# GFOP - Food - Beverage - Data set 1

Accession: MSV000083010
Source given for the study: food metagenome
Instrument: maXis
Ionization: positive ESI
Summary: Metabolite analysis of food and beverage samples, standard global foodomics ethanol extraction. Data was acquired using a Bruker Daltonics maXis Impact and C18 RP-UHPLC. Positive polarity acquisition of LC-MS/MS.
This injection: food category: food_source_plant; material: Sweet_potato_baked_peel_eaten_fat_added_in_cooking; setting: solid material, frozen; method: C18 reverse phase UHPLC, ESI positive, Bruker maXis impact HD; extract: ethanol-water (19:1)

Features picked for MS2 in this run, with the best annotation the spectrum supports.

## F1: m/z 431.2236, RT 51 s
342.1776 (18)
300.1294 (20) = C11H18N5O5+ (loss of C6H13NO2)
285.1543 (19) = C12H21N4O4+ (loss of C5H10N2O3)
246.1441 (35) = C10H20N3O4+ (loss of C7H11N3O3)
229.0911 (36) = C8H13N4O4+
215.1123 (19) = C8H15N4O3+
201.0971 (18) = C7H13N4O3+
198.0854 (24) = C8H12N3O3+
189.1218 (100) = C8H17N2O3+
186.0863 (34) = C7H12N3O3+
172.0705 (58) = C6H10N3O3+
143.1170 (40) = C7H15N2O+
141.0637 (26)
132.1007 (65) = C6H14NO2+
129.0645 (42) = C5H9N2O2+
127.0495 (19) = C5H7N2O2+
115.0503 (39) = C4H7N2O2+
86.0970 (18) = C5H12N+
Assignment: Likely formula C17H30N6O7 ([M+H]+, ion C17H31N6O7+). Class: Polypeptides.
Candidates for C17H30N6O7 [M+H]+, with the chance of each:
- 0.15 CC(C)CC(NC(=O)CNC(=O)CNC(=O)CNC(=O)CNC(=O)C(C)N)C(=O)O (in silico)
- 0.85 other

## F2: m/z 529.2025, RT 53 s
511.1909 (12) = C23H31N2O11+ (loss of H2O)
367.0993 (12) = C17H19O9+ (loss of C6H14N2O3)
349.1375 (46) = C17H21N2O6+ (loss of C6H12O6)
332.1124 (32) = C17H18NO6+ (loss of C6H15NO6)
331.1255 (12) = C17H19N2O5+ (loss of C6H14O7)
314.1019 (14)
276.1185 (22)
258.1109 (12) = C15H16NO3+
230.0953 (12) = C17H12N+
229.0955 (100) = C13H13N2O2+
202.0840 (21) = C12H12NO2+
188.0693 (45) = C11H10NO2+
183.0916 (14) = C12H11N2+
177.0537 (16) = C10H9O3+
156.0788 (18) = C11H10N+
146.0602 (12) = C9H8NO+
144.0782 (15)
130.0639 (18) = C9H8N+
Assignment: Likely formula C23H32N2O12 ([M+H]+, ion C23H33N2O12+).

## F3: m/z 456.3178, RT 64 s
456.3159 (8) = C22H42N5O5+ (precursor)
245.1684 (3)
244.1643 (32) = C11H22N3O3+
243.1911 (3)
242.1837 (9) = C12H24N3O2+
227.1405 (5) = C16H19O+
226.1550 (5)
213.1591 (8) = C11H21N2O2+
209.1273 (5) = C11H17N2O2+
186.1658 (4)
185.1637 (28) = C10H21N2O+
147.1131 (6) = C6H15N2O2+
130.1015 (5)
129.1013 (100) = C6H13N2O+
116.0716 (5)
101.1098 (3)
86.0962 (17) = C5H12N+
84.0822 (11)
Assignment: The ion is C22H42N5O5+.

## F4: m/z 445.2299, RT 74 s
330.2031 (7)
326.1708 (9) = C15H24N3O5+ (loss of C4H9NO3)
312.1936 (8)
233.1484 (7) = C10H21N2O4+
214.0903 (9)
213.0855 (63) = C9H13N2O4+
211.1430 (12) = C11H19N2O2+
196.0594 (41) = C9H10NO4+
195.0756 (6) = C9H11N2O3+
186.0956 (9)
185.0910 (100) = C8H13N2O3+
183.1470 (26) = C10H19N2O+
171.0771 (11)
167.0792 (9) = C8H11N2O2+
125.0699 (14) = C6H9N2O+
121.0279 (6) = C7H5O2+
86.0958 (12) = C5H12N+
70.0663 (19)
Assignment: Likely formula C19H32N4O8 ([M+H]+, ion C19H33N4O8+). Class: Polypeptides.
Candidates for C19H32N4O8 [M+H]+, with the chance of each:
- 0.09 CC(C)CC(NC(=O)C1CCCN1C(=O)C(N)CC(=O)O)C(=O)NC(C(=O)O)C(C)O (in silico)
- 0.05 CCC(C)C(NC(=O)C1CCCN1C(=O)C(N)CC(=O)O)C(=O)NC(C(=O)O)C(C)O (in silico)
- 0.86 other

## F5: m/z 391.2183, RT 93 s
206.1210 (2)
205.1168 (19) = C8H17N2O4+ (loss of C8H14N2O3)
187.1080 (17) = C8H15N2O3+
169.0976 (2)
160.1144 (9)
159.1115 (100) = C7H15N2O2+
118.0852 (13) = C5H12NO2+
114.0899 (11) = C6H12NO+
87.0537 (2)
72.0809 (7) = C4H10N+
Assignment: Likely formula C16H30N4O7 ([M+H]+, ion C16H31N4O7+). Class: Polypeptides.
Candidates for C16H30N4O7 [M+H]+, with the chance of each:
- 0.20 CC(C)C(NC(=O)C(CO)NC(=O)C(NC(=O)C(N)CO)C(C)C)C(=O)O (in silico)
- 0.80 other

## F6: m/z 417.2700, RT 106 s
214.1612 (5)
213.1598 (31) = C11H21N2O2+
205.1163 (17) = C8H17N2O4+
186.1686 (6)
185.1642 (100) = C10H21N2O+
143.1164 (12) = C7H15N2O+
87.1003 (7)
86.0966 (28) = C5H12N+
72.0804 (7) = C4H10N+
Assignment: Likely formula C19H36N4O6 ([M+H]+, ion C19H37N4O6+). Class: Polypeptides.

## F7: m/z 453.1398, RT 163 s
293.0876 (5)
292.0892 (14)
291.0840 (84) = C15H15O6+ (loss of C6H10O5)
274.0769 (5)
273.0740 (12) = C15H13O5+ (loss of C6H12O6)
249.0735 (6) = C13H13O5+
245.0782 (16) = C14H13O4+
208.0691 (5)
207.0640 (56) = C11H11O4+
167.0320 (49) = C8H7O4+
165.0507 (8)
163.0415 (4)
151.0355 (12)
149.0207 (12)
140.0403 (8)
139.0377 (100) = C7H7O3+
137.0577 (9) = C8H9O2+
133.0237 (7)
Assignment: Likely formula C21H24O11 ([M+H]+, ion C21H25O11+).

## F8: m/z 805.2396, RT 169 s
463.1224 (2)
361.0931 (2)
343.0786 (5) = C18H15O7+
321.0853 (3)
320.0832 (17)
319.0801 (100) = C16H15O7+
301.0687 (7) = C16H13O6+
195.0281 (4) = C9H7O5+
194.0509 (2)
193.0483 (7) = C10H9O4+
152.0411 (6)
151.0373 (85) = C8H7O3+
145.0485 (3)
Assignment: The ion is C34H45O22+.

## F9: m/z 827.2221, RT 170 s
827.2222 (100) = C34H44NaO22+ (precursor)
681.1383 (9)
666.1736 (5)
665.1682 (14)
647.1440 (3)
644.0112 (5)
505.1075 (3)
504.1181 (15)
503.1155 (60)
485.1048 (4)
441.1292 (3)
422.0998 (5)
347.0943 (19)
341.0641 (19)
323.0516 (5)
319.0826 (3) = C9H19O12+
203.0516 (8) = C6H12NaO6+
151.0383 (5) = C8H7O3+
Assignment: Likely formula C34H44O22 ([M+Na]+, ion C34H44NaO22+). This ion alone may not settle the call.

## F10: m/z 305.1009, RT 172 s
221.0772 (9)
193.0832 (6) = C11H13O3+ (loss of C5H4O3)
189.0735 (4)
188.0722 (15)
175.0739 (11) = C11H11O2+ (loss of C5H6O4)
161.0575 (9) = C10H9O2+ (loss of C6H8O4)
156.0749 (5)
151.0395 (7)
148.0472 (6)
147.0438 (36) = C9H7O2+ (loss of C7H10O4)
146.0588 (7)
143.0485 (5) = C10H7O+ (loss of C6H10O5)
139.0371 (100) = C7H7O3+ (loss of C9H10O3)
137.0589 (54) = C8H9O2+ (loss of C8H8O4)
119.0484 (4) = C8H7O+ (loss of C8H10O5)
86.0977 (4)
Assignment: The ion is C16H17O6+. Class: Flavonoids.

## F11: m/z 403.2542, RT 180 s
298.2112 (3)
290.1661 (3)
272.1601 (6)
220.1328 (2)
219.1336 (29) = C9H19N2O4+ (loss of C9H16N2O2)
201.1202 (9) = C9H17N2O3+
186.1301 (7)
185.1280 (87) = C9H17N2O2+
158.1355 (14)
157.1325 (100) = C8H17N2O+
106.0468 (2)
87.0995 (6)
86.0964 (89) = C5H12N+
Assignment: Likely formula C18H34N4O6 ([M+H]+, ion C18H35N4O6+).

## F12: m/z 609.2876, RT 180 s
504.2447 (13) = C24H34N5O7+ (loss of C3H7NO3)
476.2496 (16)
405.1760 (37)
377.1822 (24)
334.1382 (17) = C16H20N3O5+
312.1546 (11)
277.1176 (16)
259.1096 (13)
258.1071 (100) = C10H16N3O5+
249.1211 (10) = C13H17N2O3+
247.1431 (14) = C14H19N2O2+
231.1121 (10) = C13H15N2O2+
230.1117 (11) = C9H16N3O4+
219.1479 (23) = C13H19N2O+
187.0702 (15)
129.0646 (24) = C5H9N2O2+
120.0800 (31) = C8H10N+
102.0543 (19) = C4H8NO2+
Assignment: Likely formula C27H40N6O10 ([M+H]+, ion C27H41N6O10+). Class: Polypeptides.
Candidates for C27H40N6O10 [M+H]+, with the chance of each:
- 0.11 CC(N)C(=O)NCC(=O)NC(CCC(=O)O)C(=O)NC(Cc1ccccc1)C(=O)NC(C(=O)NC(CO)C(=O)O)C(C)C (in silico)
- 0.89 other

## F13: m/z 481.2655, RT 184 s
278.1568 (3)
277.1530 (19) = C15H21N2O3+
250.1604 (11)
249.1589 (65) = C14H21N2O2+
213.1613 (4)
205.1161 (8) = C8H17N2O4+
185.1649 (4) = C10H21N2O+
139.0372 (4) = C7H7O3+
137.0773 (11)
136.0745 (100) = C8H10NO+
119.0463 (2)
86.0964 (12) = C5H12N+
72.0824 (2)
Assignment: Likely formula C23H36N4O7 ([M+H]+, ion C23H37N4O7+). Class: Polypeptides.

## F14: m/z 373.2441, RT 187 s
199.1790 (4) = C11H23N2O+ (loss of C6H10N2O4)
190.1222 (3)
189.1226 (28) = C8H17N2O3+ (loss of C9H16N2O2)
185.1293 (16)
158.1379 (4)
157.1326 (100) = C8H17N2O+
114.0905 (3)
87.1007 (3)
86.0964 (67) = C5H12N+
Assignment: Likely formula C17H32N4O5 ([M+H]+, ion C17H33N4O5+). Class: Polypeptides.

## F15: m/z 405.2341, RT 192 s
220.1384 (3)
219.1324 (28) = C9H19N2O4+ (loss of C8H14N2O3)
201.1223 (5) = C9H17N2O3+
187.1067 (16) = C8H15N2O3+
173.1273 (14) = C8H17N2O2+
160.1138 (5)
159.1116 (100) = C7H15N2O2+
132.1005 (18) = C6H14NO2+
114.0903 (7) = C6H12NO+
87.0543 (2)
86.0973 (3)
72.0819 (5)
Assignment: Likely formula C17H32N4O7 ([M+H]+, ion C17H33N4O7+). Class: Polypeptides.
Candidates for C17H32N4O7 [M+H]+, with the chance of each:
- 0.16 CC(C)CC(NC(=O)C(CO)NC(=O)C(NC(=O)C(N)CO)C(C)C)C(=O)O (in silico)
- 0.06 CCC(C)C(NC(=O)C(CO)NC(=O)C(NC(=O)C(N)CO)C(C)C)C(=O)O (in silico)
- 0.78 other

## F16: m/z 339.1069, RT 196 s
178.0566 (12)
177.0533 (100) = C10H9O3+ (loss of C6H10O5)
149.0589 (13) = C9H9O2+ (loss of C7H10O6)
146.0299 (8)
145.0269 (52) = C9H5O2+ (loss of C7H14O6)
129.1030 (3)
120.0787 (3)
117.0321 (9) = C8H5O+
86.0991 (3)
Assignment: The ion is C16H19O8+. Class: Cinnamic acids and derivatives.

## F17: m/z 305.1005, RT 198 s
221.0797 (8) = C12H13O4+ (loss of C4H4O2)
193.0830 (3) = C11H13O3+ (loss of C5H4O3)
179.0684 (3) = C10H11O3+ (loss of C6H6O3)
175.0760 (8)
161.0598 (5) = C10H9O2+ (loss of C6H8O4)
153.0555 (4)
151.0374 (4) = C8H7O3+ (loss of C8H10O3)
148.0444 (3)
147.0427 (38) = C9H7O2+ (loss of C7H10O4)
143.0479 (5) = C10H7O+ (loss of C6H10O5)
140.0408 (6)
139.0382 (100) = C7H7O3+ (loss of C9H10O3)
138.0611 (5)
137.0586 (53) = C8H9O2+ (loss of C8H8O4)
133.0618 (3)
122.0358 (4)
119.0484 (8) = C8H7O+ (loss of C8H10O5)
111.0419 (3) = C6H7O2+ (loss of C10H10O4)
Assignment: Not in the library, but it fragments like 3`,4,4`,5,7-Pentahydroxyflavan (Oc1cc(O)c2c(c1)OC(c1ccc(O)c(O)c1)CC2O) offset by +14.0157 = +CH2. 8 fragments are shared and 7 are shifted. That gives C16H16O6 ([M+H]+). Probably one more CH2 (methylated form or homolog); the site is not known. Treat the relationship as a lead only.

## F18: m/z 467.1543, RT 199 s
306.1036 (2)
305.1009 (16) = C16H17O6+ (loss of C6H10O5)
287.0937 (2) = C9H19O10+ (loss of C13H8O)
263.0914 (2)
222.0850 (3)
221.0790 (13) = C12H13O4+
193.0846 (2) = C11H13O3+
181.0495 (2) = C9H9O4+
179.0684 (7) = C10H11O3+
175.0730 (2) = C11H11O2+
147.0425 (16) = C9H7O2+
140.0404 (9)
139.0374 (100) = C7H7O3+
138.0629 (4)
137.0587 (46) = C8H9O2+
Assignment: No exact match. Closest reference: Catechin 3-O-glucose, OCC1OC(OC2Cc3c(O)cc(O)cc3OC2c2ccc(O)c(O)c2)C(O)C(O)C1O ([M+H]+ 453.1391), shifted by +14.0157 (+CH2). (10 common, 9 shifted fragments) So [M+H]+ of C22H26O11. Suggests one more CH2 (methylated form or homolog). The formula is firmer than the structure.

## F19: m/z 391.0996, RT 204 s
391.0985 (100) = C17H20NaO9+ (precursor)
373.0886 (11) = C17H18NaO8+ (loss of H2O)
287.0417 (17)
269.0322 (6)
249.0272 (5)
215.0511 (33) = C7H12NaO6+ (loss of C10H8O3)
203.0197 (4)
199.0346 (21) = C10H8NaO3+ (loss of C7H12O6)
197.0413 (13) = C7H10NaO5+ (loss of C10H10O4)
178.0564 (12)
177.0538 (81) = C10H9O3+
149.0577 (15)
146.0298 (8)
145.0269 (61) = C9H5O2+
142.9997 (6)
124.9897 (6)
117.0318 (14) = C8H5O+
89.0397 (4)
Assignment: Tentative: 3-O-Feruloylquinic acid (C17H20O9, [M+Na]+), COc1cc(C=CC(=O)OC2CC(O)(C(=O)O)CC(O)C2O)ccc1O, or a close isomer. The isomer 4-Feruloylquinic acid (COc1cc(C=CC(=O)OC2C(O)CC(O)(C(=O)O)CC2O)ccc1O) fits about as well. Belongs to Organic oxygen compounds / Organooxygen compounds.

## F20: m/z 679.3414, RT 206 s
679.3396 (5) = C30H47N8O10+ (precursor)
661.3285 (4) = C30H45N8O9+ (loss of H2O)
547.2847 (4) = C26H39N6O7+ (loss of C4H8N2O3)
446.2391 (10)
376.2043 (5)
375.2017 (28)
330.1805 (8)
305.1465 (4)
287.1338 (9)
263.1200 (13)
262.1174 (100) = C13H16N3O3+
245.0904 (9) = C13H13N2O3+
234.1109 (14) = C13H16NO3+
217.0946 (11)
200.1382 (5) = C9H18N3O2+
173.0913 (4) = C7H13N2O3+
133.0589 (10) = C4H9N2O3+
120.0798 (21) = C8H10N+
Assignment: Likely formula C30H46N8O10 ([M+H]+, ion C30H47N8O10+). Class: Carboxylic acids and derivatives.
Candidates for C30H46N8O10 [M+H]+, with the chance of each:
- 0.13 CC(C)CC(NC(=O)C(CC(N)=O)NC(=O)C(N)Cc1ccccc1)C(=O)NC(C)C(=O)NC(C(=O)NC(CC(N)=O)C(=O)O)C(C)O (in silico)
- 0.87 other

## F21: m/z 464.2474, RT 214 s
330.1789 (14) = C18H24N3O3+ (loss of C4H10N2O3)
320.1699 (5) = C15H22N5O3+ (loss of C7H12O3)
275.1495 (10) = C14H19N4O2+ (loss of C8H15NO4)
263.1215 (9)
262.1170 (49) = C13H16N3O3+
245.0913 (25) = C13H13N2O3+
234.1213 (16) = C12H16N3O2+
228.1326 (6) = C10H18N3O3+
219.1491 (5) = C13H19N2O+
217.0960 (47) = C12H13N2O2+
203.1359 (10)
200.1382 (26) = C9H18N3O2+
175.0857 (10) = C10H11N2O+
155.1166 (5) = C8H15N2O+
136.0739 (9) = C8H10NO+
121.0828 (9)
120.0798 (100) = C8H10N+
86.0959 (13) = C5H12N+
Assignment: Likely formula C22H33N5O6 ([M+H]+, ion C22H34N5O6+). Class: Polypeptides.
Candidates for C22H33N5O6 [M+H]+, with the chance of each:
- 0.10 CC(C)CC(NC(=O)C(CC(N)=O)NC(=O)C(N)Cc1ccccc1)C(=O)NC(C)C(=O)O (in silico)
- 0.03 CCC(C)C(NC(=O)C(CC(N)=O)NC(=O)C(N)Cc1ccccc1)C(=O)NC(C)C(=O)O (in silico)
- 0.87 other

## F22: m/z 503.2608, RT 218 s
503.2605 (10) = C24H35N6O6+ (precursor)
357.1906 (16) = C19H25N4O3+ (loss of C5H10N2O3)
301.0677 (13)
260.1584 (22) = C11H22N3O4+
245.1084 (15)
244.1066 (88) = C13H14N3O2+
227.0802 (40) = C13H11N2O2+
199.0847 (13) = C12H11N2O+
198.1260 (10) = C14H16N+
170.0579 (40) = C11H8NO+
163.0388 (17) = C9H7O3+
159.0898 (70) = C10H11N2+
154.0480 (13) = C7H8NO3+
148.0788 (11)
147.0747 (100) = C5H11N2O3+
132.0807 (10) = C9H10N+
130.0626 (71)
86.0972 (17) = C5H12N+
Assignment: Likely formula C24H34N6O6 ([M+H]+, ion C24H35N6O6+). Class: Polypeptides.
Candidates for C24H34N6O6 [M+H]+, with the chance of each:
- 0.11 CC(C)CC(NC(=O)CNC(=O)C(N)Cc1c[nH]c2ccccc12)C(=O)NC(CCC(N)=O)C(=O)O (in silico)
- 0.04 CCC(C)C(NC(=O)CNC(=O)C(N)Cc1c[nH]c2ccccc12)C(=O)NC(CCC(N)=O)C(=O)O (in silico)
- 0.85 other

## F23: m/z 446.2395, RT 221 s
263.1197 (3)
262.1177 (16) = C13H16N3O3+ (loss of C9H16N2O2)
246.0938 (12)
245.0908 (94) = C13H13N2O3+
203.0799 (9) = C11H11N2O2+
187.0857 (2)
185.1271 (3)
170.0594 (11) = C11H8NO+
160.0933 (11)
159.0901 (100) = C10H11N2+
158.1350 (3)
157.1327 (28) = C8H17N2O+
145.0837 (3)
144.0799 (30) = C10H10N+
141.1017 (3)
132.0796 (15) = C9H10N+
130.0645 (6) = C9H8N+
86.0968 (12) = C5H12N+
Assignment: Likely formula C22H31N5O5 ([M+H]+, ion C22H32N5O5+). Class: Polypeptides.
Candidates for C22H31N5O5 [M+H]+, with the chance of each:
- 0.07 CC(C)CC(NC(=O)C(C)N)C(=O)NC(Cc1c[nH]c2ccccc12)C(=O)NCC(=O)O (in silico)
- 0.03 CCC(C)C(NC(=O)C(C)N)C(=O)NC(Cc1c[nH]c2ccccc12)C(=O)NCC(=O)O (in silico)
- 0.90 other

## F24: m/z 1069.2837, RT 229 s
1069.2843 (15) = C50H53O26+ (precursor)
909.2369 (2)
908.2341 (9)
907.2306 (18)
464.1269 (5)
463.1230 (23)
303.0749 (2)
302.0732 (17)
301.0697 (100) = C16H13O6+
Assignment: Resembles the [M]+ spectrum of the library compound (COc1cc(-c2[o+]c3cccc(OC4OC(CO)C(O)C(O)C4O)c3cc2OC2OC(COC3OC(C)C(OC(=O)C=Cc4ccc(O)cc4)C(O)C3O)C(O)C(O)C2O)cc(O)c1O, m/z 917.2710); the precursor differs by +C7H4O4. (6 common, 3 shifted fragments) That gives C50H53O26+.

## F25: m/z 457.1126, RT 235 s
319.0747 (4)
277.0688 (16) = C14H13O6+ (loss of C9H8O4)
164.0429 (10)
163.0377 (100) = C9H7O3+
159.0895 (3)
145.0260 (10) = C9H5O2+
139.0385 (3)
121.0271 (46) = C7H5O2+
Assignment: The ion is C23H21O10+.
Candidates, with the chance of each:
- 0.30 O=C(C=Cc1ccc(O)c(O)c1)OC1CC(O)(C(=O)O)CC(O)C1OC(=O)c1ccc(O)cc1 as [M+H-H2O]+
- 0.04 O=C(C=Cc1ccc(O)c(O)c1)OC1CC(C(=O)O)=CC(OC(=O)c2ccc(O)cc2)C1O as [M+H]+ (in silico)
- 0.66 other

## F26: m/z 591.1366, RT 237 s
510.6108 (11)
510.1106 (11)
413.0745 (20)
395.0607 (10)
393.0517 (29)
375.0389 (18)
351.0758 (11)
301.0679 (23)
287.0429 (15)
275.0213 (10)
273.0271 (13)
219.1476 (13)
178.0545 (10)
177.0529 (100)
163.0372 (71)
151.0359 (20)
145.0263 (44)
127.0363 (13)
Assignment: Unknown.

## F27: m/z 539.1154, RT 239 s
539.1153 (39) = C25H24NaO12+ (precursor)
521.1047 (5) = C25H22NaO11+ (loss of H2O)
429.0693 (5)
411.0605 (9)
393.0466 (6)
378.0857 (11)
377.0835 (70)
359.0739 (9)
273.0266 (16)
255.0159 (10)
237.0051 (10) = C3H9O12+
218.9956 (5) = C3H7O11+
215.0508 (11) = C7H12NaO6+
185.0178 (7)
164.0414 (14)
163.0374 (100) = C9H7O3+
145.0273 (11) = C9H5O2+
135.0424 (11) = C8H7O2+
Assignment: Isochlorogenic acid A, O=C(C=Cc1ccc(O)c(O)c1)OC1CC(O)(C(=O)O)CC(OC(=O)C=Cc2ccc(O)c(O)c2)C1O or a close isomer (C25H24O12, [M+Na]+).
Candidates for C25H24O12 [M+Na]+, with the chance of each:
- 0.22 Isochlorogenic acid A, O=C(C=Cc1ccc(O)c(O)c1)OC1CC(O)(C(=O)O)CC(OC(=O)C=Cc2ccc(O)c(O)c2)C1O
- 0.12 O=C(C=Cc1ccc(O)c(O)c1)OC1CC(OC(=O)C=Cc2ccc(O)c(O)c2)C(O)C(O)(C(=O)O)C1
- 0.09 1,4-Dicaffeoylquinic acid, O=C(C=Cc1ccc(O)c(O)c1)OC1C(O)CC(OC(=O)C=Cc2ccc(O)c(O)c2)(C(=O)O)CC1O
- 0.06 O=C(C=Cc1ccc(O)c(O)c1)OC1CCC(OC(=O)C=Cc2ccc(O)c(O)c2)(C(=O)O)C(O)C1O
- 0.05 O=C(C=Cc1ccc(O)c(O)c1)OC1CC(O)(C(=O)O)CC(O)C1OC(=O)C=Cc1cccc(O)c1O
- 0.46 other

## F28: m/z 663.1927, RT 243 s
339.1077 (3)
307.0776 (3)
244.1136 (3)
203.1128 (3)
195.0641 (3)
178.0565 (8)
177.0538 (100) = C10H9O3+
164.0398 (2)
163.0380 (43) = C9H7O3+
145.0257 (11)
136.0736 (4)
120.0805 (3)
86.0957 (3)
Assignment: The ion is C31H35O16+.

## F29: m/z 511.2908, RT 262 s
266.1573 (4)
265.1537 (25) = C14H21N2O3+
248.1461 (4)
247.1433 (17) = C14H19N2O2+
246.1284 (2)
245.1270 (9) = C14H17N2O2+
220.1510 (8)
219.1478 (47) = C13H19N2O+
217.1316 (14) = C13H17N2O+
177.0528 (7) = C10H9O3+
163.0377 (8) = C9H7O3+
145.0272 (3)
121.0824 (9)
120.0800 (100) = C8H10N+
103.0533 (2)
Assignment: The ion is C28H39N4O5+.
